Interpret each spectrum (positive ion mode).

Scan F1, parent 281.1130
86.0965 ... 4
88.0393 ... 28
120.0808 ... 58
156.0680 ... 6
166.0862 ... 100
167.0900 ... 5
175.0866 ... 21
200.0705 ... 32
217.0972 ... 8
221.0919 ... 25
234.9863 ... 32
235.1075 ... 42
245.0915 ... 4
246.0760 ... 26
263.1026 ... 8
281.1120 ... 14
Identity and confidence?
C13H16N2O5, seen as [M+H]+. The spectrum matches Asp-Phe, NC(CC(=O)O)C(=O)NC(Cc1ccccc1)C(=O)O (MSI level 2). Elutes at 496 s.
Peak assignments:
  m/z 88.0393 C3H6NO2+
  m/z 120.0808 C8H10N+ phenylalanine immonium
  m/z 166.0862 C9H12NO2+
  m/z 175.0866 C10H11N2O+
  m/z 200.0705 C12H10NO2+ (CH7NO3 lost)
  m/z 217.0972 C12H13N2O2+ (CH2O2 + H2O lost)
  m/z 221.0919 C11H13N2O3+ (C2H4O2 lost)
  m/z 235.1075 C12H15N2O3+ (CH2O2 lost)
  m/z 245.0915 C13H13N2O3+ (2 H2O lost)
  m/z 246.0760 C13H12NO4+ (H2O + NH3 lost)
  m/z 263.1026 C13H15N2O4+ (H2O lost)
  m/z 281.1120 precursor

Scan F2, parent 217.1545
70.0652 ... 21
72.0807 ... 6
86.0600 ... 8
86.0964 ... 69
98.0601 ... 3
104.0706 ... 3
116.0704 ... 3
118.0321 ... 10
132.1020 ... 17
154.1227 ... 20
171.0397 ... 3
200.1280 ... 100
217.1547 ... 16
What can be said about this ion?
Likely formula C10H20N2O3 ([M+H]+, ion C10H21N2O3+). Estimated probability 0.97. Elutes at 497 s.
Peak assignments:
  m/z 70.0652 C4H8N+
  m/z 72.0807 C4H10N+
  m/z 86.0600 C4H8NO+
  m/z 86.0964 C5H12N+
  m/z 132.1020 C6H14NO2+ (C4H7NO lost)
  m/z 154.1227 C9H16NO+ (CH5NO2 lost)
  m/z 200.1280 C10H18NO3+ (NH3 lost)
  m/z 217.1547 precursor
Structure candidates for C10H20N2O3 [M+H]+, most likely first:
  2-(4-aminobutanoylamino)-4-methylpentanoic acid, CC(C)CC(NC(=O)CCCN)C(=O)O 33%
  2-(4-aminobutanoylamino)-3-methylpentanoic acid, CCC(C)C(NC(=O)CCCN)C(=O)O (in silico) 3%
  none of these 64%

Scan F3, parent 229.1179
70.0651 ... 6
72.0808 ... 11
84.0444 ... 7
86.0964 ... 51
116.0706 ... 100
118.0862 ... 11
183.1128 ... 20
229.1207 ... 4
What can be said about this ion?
Likely formula C10H16N2O4 ([M+H]+, ion C10H17N2O4+). Estimated probability 0.90. Elutes at 492 s.
Peak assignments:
  m/z 70.0651 C4H8N+
  m/z 72.0808 C4H10N+
  m/z 84.0444 C4H6NO+
  m/z 86.0964 C5H12N+
  m/z 116.0706 C5H10NO2+
  m/z 118.0862 C5H12NO2+
  m/z 183.1128 C9H15N2O2+ (CH2O2 lost)
  m/z 229.1207 precursor
Structure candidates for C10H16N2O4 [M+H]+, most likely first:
  Pyroglutamylvaline, CC(C)C(NC(=O)C1CCC(=O)N1)C(=O)O 24%
  Hydroxyprolyl-Proline, O=C(O)C1CCCN1C(=O)C1CC(O)CN1 3%
  CC(C)C(N)C(=O)N1C(=O)CCC1C(=O)O 3%
  none of these 70%

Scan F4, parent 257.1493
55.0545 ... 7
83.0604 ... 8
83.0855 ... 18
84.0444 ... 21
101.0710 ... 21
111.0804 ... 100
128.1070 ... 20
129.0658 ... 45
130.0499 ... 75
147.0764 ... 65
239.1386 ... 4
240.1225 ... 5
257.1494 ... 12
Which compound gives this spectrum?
Ion formula C12H21N2O4+; adduct and structure open. Likely class: Carboxylic acids and derivatives. Estimated probability 1.00. Elutes at 522 s.
Peak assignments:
  m/z 55.0545 C4H7+
  m/z 83.0604 C4H7N2+
  m/z 83.0855 C6H11+
  m/z 84.0444 C4H6NO+
  m/z 101.0710 C4H9N2O+
  m/z 111.0804 C7H11O+
  m/z 128.1070 C7H14NO+
  m/z 129.0658 C5H9N2O2+
  m/z 130.0499 C5H8NO3+
  m/z 147.0764 C5H11N2O3+
  m/z 240.1225 C12H18NO4+ (NH3 lost)
  m/z 257.1494 precursor

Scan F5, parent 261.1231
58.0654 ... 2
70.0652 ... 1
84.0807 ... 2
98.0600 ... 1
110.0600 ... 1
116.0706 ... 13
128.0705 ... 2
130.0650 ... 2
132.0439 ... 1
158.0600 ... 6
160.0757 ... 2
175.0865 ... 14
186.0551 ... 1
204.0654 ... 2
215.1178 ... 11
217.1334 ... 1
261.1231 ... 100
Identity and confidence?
Likely formula C14H16N2O3 ([M+H]+, ion C14H17N2O3+). Estimated probability 0.88. Elutes at 509 s.
Peak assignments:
  m/z 58.0654 C3H8N+
  m/z 70.0652 C4H8N+
  m/z 84.0807 C5H10N+
  m/z 98.0600 C5H8NO+
  m/z 110.0600 C6H8NO+
  m/z 116.0706 C5H10NO2+
  m/z 128.0705 C6H10NO2+
  m/z 130.0650 C9H8N+
  m/z 132.0439 C8H6NO+
  m/z 158.0600 C10H8NO+
  m/z 160.0757 C10H10NO+
  m/z 175.0865 C10H11N2O+ (C4H6O2 lost)
  m/z 186.0551 C11H8NO2+ (C3H9NO lost)
  m/z 204.0654 C11H10NO3+ (C3H7N lost)
  m/z 215.1178 C13H15N2O+ (CH2O2 lost)
  m/z 217.1334 C13H17N2O+ (CO2 lost)
  m/z 261.1231 precursor
Structure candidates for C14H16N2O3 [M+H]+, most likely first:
  CC1(C)NC(C(=O)O)CC12C(O)=Nc1ccccc12 (in silico) 13%
  CCC1NC(C(=O)O)CC12C(=O)Nc1ccccc12 (in silico) 5%
  none of these 82%

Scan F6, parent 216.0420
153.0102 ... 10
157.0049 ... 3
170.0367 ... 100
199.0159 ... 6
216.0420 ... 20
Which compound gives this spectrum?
Putatively 3-Chlorotyrosine (C9H10ClNO3, [M+H]+): O=C(O)C(N)Cc1ccc(O)c(Cl)c1. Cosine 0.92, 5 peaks. Elutes at 510 s.
Peak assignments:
  m/z 153.0102 C8H6ClO+ (CH5NO2 lost)
  m/z 157.0049 C7H6ClO2+ (C2H5NO lost)
  m/z 170.0367 C8H9ClNO+ (CH2O2 lost)
  m/z 199.0159 C9H8ClO3+ (NH3 lost)
  m/z 216.0420 precursor

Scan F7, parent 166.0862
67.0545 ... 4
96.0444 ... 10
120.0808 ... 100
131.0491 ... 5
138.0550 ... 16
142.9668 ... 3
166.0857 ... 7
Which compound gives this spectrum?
Neutral formula C9H11NO2 ([M+H]+); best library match Phenylalanine, SMILES NC(Cc1ccccc1)C(=O)O. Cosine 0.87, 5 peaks. Elutes at 524 s.
Peak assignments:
  m/z 120.0808 C8H10N+ (CH2O2 lost)
  m/z 131.0491 C9H7O+ (H2O + NH3 lost)
  m/z 166.0857 precursor

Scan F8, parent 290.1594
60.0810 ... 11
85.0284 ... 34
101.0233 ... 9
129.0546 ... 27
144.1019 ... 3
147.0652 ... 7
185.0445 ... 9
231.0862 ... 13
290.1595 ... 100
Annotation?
CAR 6:1;O2, C13H23NO6, [M+H]+; acylcarnitine by its class-specific fragments. Elutes at 492 s.
Peak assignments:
  m/z 60.0810 C3H10N+
  m/z 85.0284 C4H5O2+
  m/z 101.0233 C4H5O3+
  m/z 129.0546 C6H9O3+
  m/z 144.1019 C7H14NO2+
  m/z 147.0652 C6H11O4+
  m/z 231.0862 C10H15O6+ (C3H9N lost)
  m/z 290.1595 precursor

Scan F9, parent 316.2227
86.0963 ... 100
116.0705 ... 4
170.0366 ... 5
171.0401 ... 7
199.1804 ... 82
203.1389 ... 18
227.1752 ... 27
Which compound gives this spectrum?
Likely formula C15H29N3O4 ([M+H]+, ion C15H30N3O4+). Estimated probability 1.00. Elutes at 500 s.
Peak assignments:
  m/z 86.0963 C5H12N+
  m/z 116.0705 C5H10NO2+
  m/z 171.0401 C6H7N2O4+
  m/z 199.1804 C11H23N2O+
  m/z 203.1389 C9H19N2O3+
  m/z 227.1752 C12H23N2O2+ (C3H7NO2 lost)
Structure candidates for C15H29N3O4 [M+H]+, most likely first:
  Ile-Ile-Ala, CCC(C)C(N)C(=O)NC(C(=O)NC(C)C(=O)O)C(C)CC 9%
  Leu-Leu-Ala, CC(C)CC(N)C(=O)NC(CC(C)C)C(=O)NC(C)C(=O)O 6%
  Ile-Leu-Ala, CCC(C)C(N)C(=O)NC(CC(C)C)C(=O)NC(C)C(=O)O 6%
  Leu-Ile-Ala, CCC(C)C(NC(=O)C(N)CC(C)C)C(=O)NC(C)C(=O)O 5%
  none of these 74%

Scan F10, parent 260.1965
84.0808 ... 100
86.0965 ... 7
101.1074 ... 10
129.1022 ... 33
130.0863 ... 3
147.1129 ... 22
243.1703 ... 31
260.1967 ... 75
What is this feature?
Neutral formula C12H25N3O3 ([M+H]+); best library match H-Lys-Leu-OH, SMILES CC(C)CC(NC(=O)C(N)CCCCN)C(=O)O. Could also be Lysyl-Isoleucine (CCC(C)C(NC(=O)C(N)CCCCN)C(=O)O). Elutes at 521 s.
Peak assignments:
  m/z 84.0808 C5H10N+
  m/z 86.0965 C5H12N+
  m/z 101.1074 C5H13N2+
  m/z 129.1022 C6H13N2O+
  m/z 130.0863 C6H12NO2+
  m/z 147.1129 C6H15N2O2+
  m/z 243.1703 C12H23N2O3+ (NH3 lost)
  m/z 260.1967 precursor

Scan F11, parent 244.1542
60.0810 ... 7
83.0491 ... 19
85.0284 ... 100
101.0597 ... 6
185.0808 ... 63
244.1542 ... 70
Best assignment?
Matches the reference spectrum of CAR 5:1: C12H22NO4, ion [M]+. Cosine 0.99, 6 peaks. Elutes at 508 s.
Peak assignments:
  m/z 60.0810 C3H10N+
  m/z 83.0491 C5H7O+
  m/z 85.0284 C4H5O2+
  m/z 101.0597 C5H9O2+
  m/z 185.0808 C9H13O4+ (C3H9N lost)
  m/z 244.1542 precursor

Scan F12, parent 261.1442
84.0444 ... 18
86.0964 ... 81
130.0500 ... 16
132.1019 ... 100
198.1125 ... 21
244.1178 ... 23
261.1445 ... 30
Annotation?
gamma-Glutamylleucine, C11H20N2O5, [M+H]+, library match (level 2). SMILES CC(C)CC(NC(=O)CCC(N)C(=O)O)C(=O)O Stereochemistry is not determined. Elutes at 496 s.
Peak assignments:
  m/z 84.0444 C4H6NO+
  m/z 86.0964 C5H12N+
  m/z 130.0500 C5H8NO3+
  m/z 132.1019 C6H14NO2+
  m/z 198.1125 C10H16NO3+ (CH5NO2 lost)
  m/z 244.1178 C11H18NO5+ (NH3 lost)
  m/z 261.1445 precursor

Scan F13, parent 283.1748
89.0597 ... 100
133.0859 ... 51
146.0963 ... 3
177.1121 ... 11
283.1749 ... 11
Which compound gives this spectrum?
C12H26O7, seen as [M+H]+. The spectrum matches Hexaethylene glycol, OCCOCCOCCOCCOCCOCCO (MSI level 2). Elutes at 505 s.
Peak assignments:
  m/z 89.0597 C4H9O2+
  m/z 133.0859 C6H13O3+
  m/z 177.1121 C8H17O4+
  m/z 283.1749 precursor

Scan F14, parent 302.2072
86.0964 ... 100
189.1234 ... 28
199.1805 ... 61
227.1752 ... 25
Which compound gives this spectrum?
Likely formula C14H27N3O4 ([M+H]+, ion C14H28N3O4+). Estimated probability 0.92. Elutes at 497 s.
Peak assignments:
  m/z 86.0964 C5H12N+
  m/z 189.1234 C8H17N2O3+
  m/z 199.1805 C11H23N2O+
  m/z 227.1752 C12H23N2O2+ (C2H5NO2 lost)

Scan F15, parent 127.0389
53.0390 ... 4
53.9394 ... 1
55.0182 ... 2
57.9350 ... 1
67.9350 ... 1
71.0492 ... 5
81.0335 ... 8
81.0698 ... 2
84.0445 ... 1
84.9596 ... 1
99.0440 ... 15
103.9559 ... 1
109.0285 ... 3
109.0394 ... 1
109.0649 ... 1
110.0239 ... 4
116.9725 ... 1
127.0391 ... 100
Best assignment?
Ion formula C6H7O3+; adduct and structure open. Estimated probability 1.00. Elutes at 499 s.
Peak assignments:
  m/z 53.0390 C4H5+ (C2H2O3 lost)
  m/z 55.0182 C3H3O+ (C3H4O2 lost)
  m/z 71.0492 C4H7O+ (C2O2 lost)
  m/z 81.0335 C5H5O+ (CH2O2 lost)
  m/z 99.0440 C5H7O2+ (CO lost)
  m/z 109.0285 C6H5O2+ (H2O lost)
  m/z 127.0391 precursor

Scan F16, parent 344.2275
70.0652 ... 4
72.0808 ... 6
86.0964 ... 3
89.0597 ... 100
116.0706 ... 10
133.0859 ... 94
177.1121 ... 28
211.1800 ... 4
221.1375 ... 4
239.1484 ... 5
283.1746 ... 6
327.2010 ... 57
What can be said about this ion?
C14H30O8, seen as [M+NH4]+; assigned to heptaethylene glycol, OCCOCCOCCOCCOCCOCCOCCO. Likely class: Organooxygen compounds. Estimated probability 0.95. Elutes at 523 s.
Peak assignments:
  m/z 89.0597 C4H9O2+
  m/z 133.0859 C6H13O3+
  m/z 177.1121 C8H17O4+
  m/z 239.1484 C10H23O6+
  m/z 283.1746 C12H27O7+ (C2H7NO lost)
  m/z 327.2010 C14H31O8+ (NH3 lost)
Structure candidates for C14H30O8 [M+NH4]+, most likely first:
  heptaethylene glycol, OCCOCCOCCOCCOCCOCCOCCO 95%
  none of these 5%

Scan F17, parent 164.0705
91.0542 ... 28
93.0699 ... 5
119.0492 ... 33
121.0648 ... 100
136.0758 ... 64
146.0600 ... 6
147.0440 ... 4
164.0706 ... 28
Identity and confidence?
Ion formula C9H10NO2+; adduct and structure open. May be an in-source fragment. Estimated probability 1.00. Elutes at 495 s.
Peak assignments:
  m/z 91.0542 C7H7+ (C2H3NO2 lost)
  m/z 93.0699 C7H9+ (C2HNO2 lost)
  m/z 119.0492 C8H7O+ (CH3NO lost)
  m/z 121.0648 C8H9O+ (HNCO lost)
  m/z 136.0758 C8H10NO+ (CO lost)
  m/z 146.0600 C9H8NO+ (H2O lost)
  m/z 164.0706 precursor

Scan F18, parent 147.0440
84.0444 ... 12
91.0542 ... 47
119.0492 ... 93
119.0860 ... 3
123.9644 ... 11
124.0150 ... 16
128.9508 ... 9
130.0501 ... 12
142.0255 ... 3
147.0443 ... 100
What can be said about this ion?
Ion formula C9H7O2+; adduct and structure open. Estimated probability 1.00. Elutes at 506 s.
Peak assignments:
  m/z 91.0542 C7H7+ (C2O2 lost)
  m/z 119.0492 C8H7O+ (CO lost)
  m/z 147.0443 precursor

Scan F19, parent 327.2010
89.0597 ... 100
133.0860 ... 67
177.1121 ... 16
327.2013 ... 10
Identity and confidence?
Ion formula C14H31O8+; adduct and structure open. Estimated probability 1.00. Elutes at 522 s.
Peak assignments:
  m/z 89.0597 C4H9O2+
  m/z 133.0860 C6H13O3+
  m/z 177.1121 C8H17O4+
  m/z 327.2013 precursor

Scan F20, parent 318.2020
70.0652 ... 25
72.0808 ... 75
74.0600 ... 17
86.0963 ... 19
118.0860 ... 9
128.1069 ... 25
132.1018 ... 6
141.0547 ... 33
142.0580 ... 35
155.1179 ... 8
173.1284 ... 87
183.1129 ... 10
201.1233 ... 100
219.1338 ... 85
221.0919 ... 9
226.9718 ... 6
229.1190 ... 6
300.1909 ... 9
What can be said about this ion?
Likely formula C14H27N3O5 ([M+H]+, ion C14H28N3O5+). Estimated probability 0.97. Elutes at 490 s.
Peak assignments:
  m/z 70.0652 C4H8N+
  m/z 72.0808 C4H10N+
  m/z 74.0600 C3H8NO+
  m/z 86.0963 C5H12N+
  m/z 118.0860 C5H12NO2+
  m/z 128.1069 C7H14NO+
  m/z 132.1018 C6H14NO2+
  m/z 141.0547 C7H9O3+
  m/z 155.1179 C8H15N2O+
  m/z 173.1284 C8H17N2O2+
  m/z 183.1129 C9H15N2O2+
  m/z 201.1233 C9H17N2O3+
  m/z 219.1338 C9H19N2O4+ (C5H9NO lost)
  m/z 229.1190 C10H17N2O4+ (C4H11NO lost)
  m/z 300.1909 C14H26N3O4+ (H2O lost)
Structure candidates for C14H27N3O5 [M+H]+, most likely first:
  Val-Thr-Val, CC(C)C(N)C(=O)NC(C(=O)NC(C(=O)O)C(C)C)C(C)O 49%
  none of these 51%

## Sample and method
Organism or sample type: Homo sapiens
Sample metadata: method: LC-MS/MS positive, data-dependent MS2 setting IE0; material: vaginal fluid
Data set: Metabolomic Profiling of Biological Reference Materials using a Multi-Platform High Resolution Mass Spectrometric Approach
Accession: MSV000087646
